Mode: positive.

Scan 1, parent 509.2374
≤ 5 %: m/z 405.2256 [C21H34NaO6+] 245.0637 [C8H14NaO7+] 447.2373 [C23H36NaO7+] 243.1715 127.0003 [C3H4NaO4+] 261.1823 [C15H26NaO2+] 127.0389 [C6H7O3+]
5–30 %: m/z 289.0529 [C9H14NaO9+] 465.2466 [C23H38NaO8+] 287.0374 [C9H12NaO9+] 491.2269 [C24H36NaO9+] 87.0811 [C5H11O+] 137.0598 [C8H9O2+]
> 30 %: m/z 509.2353 [precursor]
ID: C24H38NaO10+; most likely C24H38O10 as [M+Na]+. No structure assigned. RT 6.2 min.

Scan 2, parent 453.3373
5–30 %: m/z 109.1016 [C8H13+] 235.1696 [C15H23O2+]
> 30 %: m/z 407.3308 [C29H43O+] 205.1588 [C14H21O+] 201.1639 [C15H21+] 219.1746 [C15H23O+] 453.3368 [precursor] 187.1481 [C14H19+] 189.1640 [C14H21+] 95.0860 [C7H11+] 203.1796 [C15H23+] 191.1794 [C14H23+] 213.1636 [C16H21+] 175.1483 [C13H19+]
ID: Ion formula C30H45O3+; adduct and structure open. RT 6.2 min.

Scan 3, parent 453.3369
5–30 %: m/z 213.1638 [C16H21+] 175.1482 [C13H19+] 95.0860 [C7H11+] 191.1795 [C14H23+] 119.0858 [C9H11+]
> 30 %: m/z 407.3310 [C29H43O+] 201.1638 [C15H21+] 205.1589 [C14H21O+] 219.1744 [C15H23O+] 453.3364 [precursor] 187.1482 [C14H19+] 189.1639 [C14H21+] 203.1796 [C15H23+] 235.1693 [C15H23O2+]
ID: Ion formula C30H45O3+; adduct and structure open. Class: Prenol lipids. RT 6.2 min.

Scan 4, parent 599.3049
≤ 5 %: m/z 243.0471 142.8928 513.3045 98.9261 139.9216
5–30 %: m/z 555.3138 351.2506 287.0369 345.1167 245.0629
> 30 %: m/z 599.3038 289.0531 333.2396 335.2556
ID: No confident match or formula. RT 6.2 min.

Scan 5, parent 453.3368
5–30 %: m/z 95.0860 [C7H11+] 213.1639 [C16H21+]
> 30 %: m/z 407.3312 [C29H43O+] 205.1588 [C14H21O+] 201.1638 [C15H21+] 219.1745 [C15H23O+] 453.3368 [precursor] 189.1638 [C14H21+] 187.1481 [C14H19+] 203.1798 [C15H23+] 235.1693 [C15H23O2+] 191.1794 [C14H23+] 175.1482 [C13H19+] 109.1017 [C8H13+]
ID: Ion formula C30H45O3+; adduct and structure open. RT 6.3 min.

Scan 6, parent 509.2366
≤ 5 %: m/z 271.0426 [C9H12NaO8+] 423.2346 227.0527 [C8H12NaO6+]
5–30 %: m/z 465.2464 [C23H38NaO8+] 243.0475 [C8H12NaO7+] 245.0632 [C8H14NaO7+] 261.1827 [C15H26NaO2+] 447.2361 [C23H36NaO7+]
> 30 %: m/z 509.2358 [precursor] 289.0531 [C9H14NaO9+] 287.0375 [C9H12NaO9+] 491.2257 [C24H36NaO9+]
ID: C24H38NaO10+; most likely C24H38O10 as [M+Na]+. No structure assigned. RT 6.3 min.

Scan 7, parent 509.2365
≤ 5 %: m/z 261.1831 [C15H26NaO2+] 447.2348 137.0597 [C8H9O2+]
5–30 %: m/z 491.2261 [C24H36NaO9+] 465.2461 [C23H38NaO8+] 245.0628 243.0476 [C8H12NaO7+] 271.0430 [C9H12NaO8+]
> 30 %: m/z 509.2352 [precursor] 289.0531 [C9H14NaO9+] 287.0375 [C9H12NaO9+]
ID: C24H38NaO10+; most likely C24H38O10 as [M+Na]+. No structure assigned. RT 6.3 min.

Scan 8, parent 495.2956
5–30 %: m/z 159.1171 [C12H15+] 131.0860 [C10H11+] 95.0862 [C7H11+] 91.0396 [C3H7O3+] 121.1016 [C9H13+] 93.0705 [C7H9+]
> 30 %: m/z 495.2960 [precursor] 441.2632 [C27H37O5+] 333.2425 [C21H33O3+] 459.2752 [C27H39O6+] 477.2862 [C27H41O7+] 85.0290 [C4H5O2+] 367.2271 [C24H31O3+] 259.2055 [C18H27O+]
ID: Ion formula probably C27H43O8+. RT 6.3 min.

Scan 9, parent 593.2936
≤ 5 %: m/z 513.2802 327.2291 245.0637 [C8H14NaO7+] 489.2836 [C26H42NaO7+] 243.0471
5–30 %: m/z 289.0531 [C9H14NaO9+] 531.2930 [C28H44NaO8+] 557.2716 287.0374 [C9H12NaO9+] 507.2934 [C26H44NaO8+] 345.2403 [C20H34NaO3+]
> 30 %: m/z 593.2939 [precursor] 549.3038 [C28H46NaO9+] 575.2829 [C29H44NaO10+]
ID: C29H46NaO11+; most likely C29H46O11 as [M+Na]+. No structure assigned. Class: Prenol lipids. RT 6.3 min.

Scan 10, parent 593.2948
≤ 5 %: m/z 243.0484 [C8H12NaO7+] 489.2829 [C26H42NaO7+]
5–30 %: m/z 531.2938 [C28H44NaO8+] 287.0373 [C9H12NaO9+] 557.2713 327.2294 [C20H32NaO2+] 507.2919 345.2408 [C20H34NaO3+] 513.2853 [C28H42NaO7+] 245.0636 [C8H14NaO7+]
> 30 %: m/z 593.2949 [precursor] 575.2828 [C29H44NaO10+] 289.0532 [C9H14NaO9+] 549.3036 [C28H46NaO9+]
ID: C29H46NaO11+; most likely C29H46O11 as [M+Na]+. No structure assigned. RT 6.4 min.

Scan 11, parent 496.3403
≤ 5 %: m/z 86.0967 [C5H12N+]
5–30 %: m/z 478.3324 [C24H49NO6P+] 318.2482 201.0354
> 30 %: m/z 184.0734 [C5H15NO4P+] 104.1074 [C5H14NO+]
ID: Lipid: LPC 16:0 (C24H50NO7P, [M+H]+). RT 6.4 min.

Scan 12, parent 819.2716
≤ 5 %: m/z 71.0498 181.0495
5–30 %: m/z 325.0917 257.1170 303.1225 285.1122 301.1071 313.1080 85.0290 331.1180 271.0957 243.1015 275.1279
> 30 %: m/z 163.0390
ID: Not annotated. RT 6.4 min.

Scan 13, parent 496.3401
≤ 5 %: m/z 316.2310
5–30 %: m/z 318.2484 478.3310 [C24H49NO6P+] 317.2445
> 30 %: m/z 184.0734 [C5H15NO4P+] 104.1074 [C5H14NO+]
ID: Level 3: LPC 16:0 | C24H50NO7P | [M+H]+. The spectrum gives chain length, not branching or attachment site. RT 6.5 min.

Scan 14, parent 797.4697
5–30 %: m/z 189.1647 [C14H21+] 207.1749 [C14H23O+] 391.3368 [C29H43+] 177.1641 [C13H21+] 149.1324 [C11H17+] 109.1014 [C8H13+] 127.0391 [C6H7O3+] 201.1638 [C15H21+]
> 30 %: m/z 437.3417 [C30H45O2+] 455.3522 [C30H47O3+] 409.3476 [C29H45O+] 85.0291 [C4H5O2+] 203.1787 145.0499 [C6H9O4+]
ID: C42H69O14+; most likely C42H68O14 as [M+H]+. No structure assigned. RT 6.5 min.

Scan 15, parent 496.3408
≤ 5 %: m/z 86.0971 [C5H12N+]
5–30 %: m/z 478.3306 [C24H49NO6P+]
> 30 %: m/z 184.0735 [C5H15NO4P+] 104.1074 [C5H14NO+]
ID: Fragments are those of a lysophosphatidylcholine. Mass fits LPC 16:0, C24H50NO7P, as [M+H]+. RT 6.5 min.

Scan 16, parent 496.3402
5–30 %: m/z 478.3293 [C24H49NO6P+] 86.0971 [C5H12N+]
> 30 %: m/z 184.0734 [C5H15NO4P+] 104.1074 [C5H14NO+] 496.3460 [precursor]
ID: Fragments are those of a lysophosphatidylcholine. Mass fits LPC 16:0, C24H50NO7P, as [M+H]+. RT 6.5 min.

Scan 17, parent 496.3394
5–30 %: m/z 478.3307 [C24H49NO6P+] 86.0971 [C5H12N+]
> 30 %: m/z 184.0734 [C5H15NO4P+] 104.1074 [C5H14NO+]
ID: Fragments are those of a lysophosphatidylcholine. Mass fits LPC 16:0, C24H50NO7P, as [M+H]+. RT 6.5 min.

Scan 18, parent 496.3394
5–30 %: m/z 478.3295 [C24H49NO6P+] 86.0970 [C5H12N+]
> 30 %: m/z 184.0733 [C5H15NO4P+] 104.1074 [C5H14NO+]
ID: Level 3: LPC 16:0 | C24H50NO7P | [M+H]+. RT 6.5 min.

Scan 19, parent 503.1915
5–30 %: m/z 323.1276 [C20H19O4+] 279.1017 [C18H15O3+] 161.0598 [C10H9O2+] 167.0703 [C9H11O3+] 291.1018 [C19H15O3+] 187.0753 [C12H11O2+] 251.1068 [C17H15O2+] 199.0752 [C13H11O2+] 85.0290 [C4H5O2+]
> 30 %: m/z 137.0598 [C8H9O2+] 175.0755 [C11H11O2+] 311.1278 [C19H19O4+]
ID: Ion formula C26H31O10+; adduct and structure open. RT 6.6 min.

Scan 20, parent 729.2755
5–30 %: m/z 175.0755 [C11H11O2+] 319.0966 [C20H15O4+] 341.1396 [C20H21O5+] 187.0755 [C12H11O2+] 191.0701 [C11H11O3+] 321.1115 353.1367 323.1284 [C20H19O4+] 179.0705 [C10H11O3+]
> 30 %: m/z 339.1228 [C20H19O5+] 167.0703 [C9H11O3+] 351.1229 [C21H19O5+] 153.0547 [C8H9O3+] 307.0969 [C19H15O4+]
ID: Ion formula C37H45O15+; adduct and structure open. RT 6.6 min.

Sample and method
Species: Forsythia
Mass spectrometer: Orbitrap Fusion
Setting: botanical garden, adult live plants
Material: leaf
Data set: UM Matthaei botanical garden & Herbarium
Tags: Plant peptides
Accession: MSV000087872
